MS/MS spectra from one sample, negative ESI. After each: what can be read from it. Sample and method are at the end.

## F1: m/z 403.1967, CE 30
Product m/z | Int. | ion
57.0346 | 27 | C3H5O-
59.0139 | 100 | C2H3O2-
59.0532 | 24 | 
87.0087 | 30 | C3H3O3-
98.0522 | 23 | 
403.1930 | 34 | C19H31O9- (precursor)
Annotation: Composition C19H31O9-; not identified further. Retention 176 s.

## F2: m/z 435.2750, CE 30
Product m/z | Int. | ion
59.0138 | 100 | C2H3O2-
115.0410 | 12 | C5H7O3-
245.9482 | 12 | 
419.1199 | 17 | 
435.2720 | 11 | C25H39O6- (precursor)
Annotation: Composition C25H39O6-; not identified further. Retention 177 s.

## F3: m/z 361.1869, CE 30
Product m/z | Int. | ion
59.0139 | 52 | C2H3O2-
301.1661 | 100 | C15H25O6- (C2H4O2 lost)
Annotation: Composition C17H29O8-; not identified further. Retention 177 s.

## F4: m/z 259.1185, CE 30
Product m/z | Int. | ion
59.0139 | 49 | C2H3O2-
87.0087 | 90 | C3H3O3-
99.0458 | 16 | C5H7O2-
143.0724 | 15 | 
259.1195 | 100 | C12H19O6- (precursor)
Annotation: Composition C12H19O6-; not identified further. Retention 177 s.

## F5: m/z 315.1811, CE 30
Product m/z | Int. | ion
59.0138 | 100 | C2H3O2-
87.0086 | 30 | C3H3O3-
97.0657 | 34 | C6H9O-
315.1835 | 41 | C16H27O6- (precursor)
Annotation: Composition C16H27O6-; not identified further. Retention 178 s.

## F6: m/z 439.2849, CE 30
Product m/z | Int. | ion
338.2252 | 5 | C23H30O2-•
339.2325 | 2 | C23H31O2-
382.2148 | 4 | C24H30O4-•
395.2956 | 32 | C27H39O2- (CO2 lost)
396.3004 | 1 | 
439.2854 | 100 | C28H39O4- (precursor)
Annotation: Ion C28H39O4-, likely [M-H]- of C28H40O4; structure open. Retention 179 s.

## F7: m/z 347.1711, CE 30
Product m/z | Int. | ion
59.0139 | 100 | C2H3O2-
87.0086 | 20 | C3H3O3-
88.9378 | 21 | 
219.1639 | 19 | 
301.1668 | 45 | 
347.1746 | 22 | C16H27O8- (precursor)
Annotation: Composition C16H27O8-; not identified further. Retention 179 s.

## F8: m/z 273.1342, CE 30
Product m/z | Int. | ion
59.0139 | 85 | C2H3O2-
87.0087 | 51 | C3H3O3-
139.9882 | 21 | 
213.0761 | 100 | C10H13O5- (C3H8O lost)
273.1353 | 89 | C13H21O6- (precursor)
Annotation: Composition C13H21O6-; not identified further. Retention 179 s.

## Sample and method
Source: Caenorhabditis elegans
Instrument: Thermo Orbitrap ID-X Tribrid
Study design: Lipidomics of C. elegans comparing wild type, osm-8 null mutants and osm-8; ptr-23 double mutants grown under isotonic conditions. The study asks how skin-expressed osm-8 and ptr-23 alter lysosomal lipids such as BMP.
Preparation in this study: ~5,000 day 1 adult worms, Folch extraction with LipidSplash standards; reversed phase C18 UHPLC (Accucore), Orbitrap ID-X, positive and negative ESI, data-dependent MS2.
Time: day 1 adult
Material: whole worms (day 1 adults)
Medium: NGM plates with OP50, 51 mM NaCl
Method: negative mode lipidomics, C18
Genotype: osm-8(dr170) mutant
Title: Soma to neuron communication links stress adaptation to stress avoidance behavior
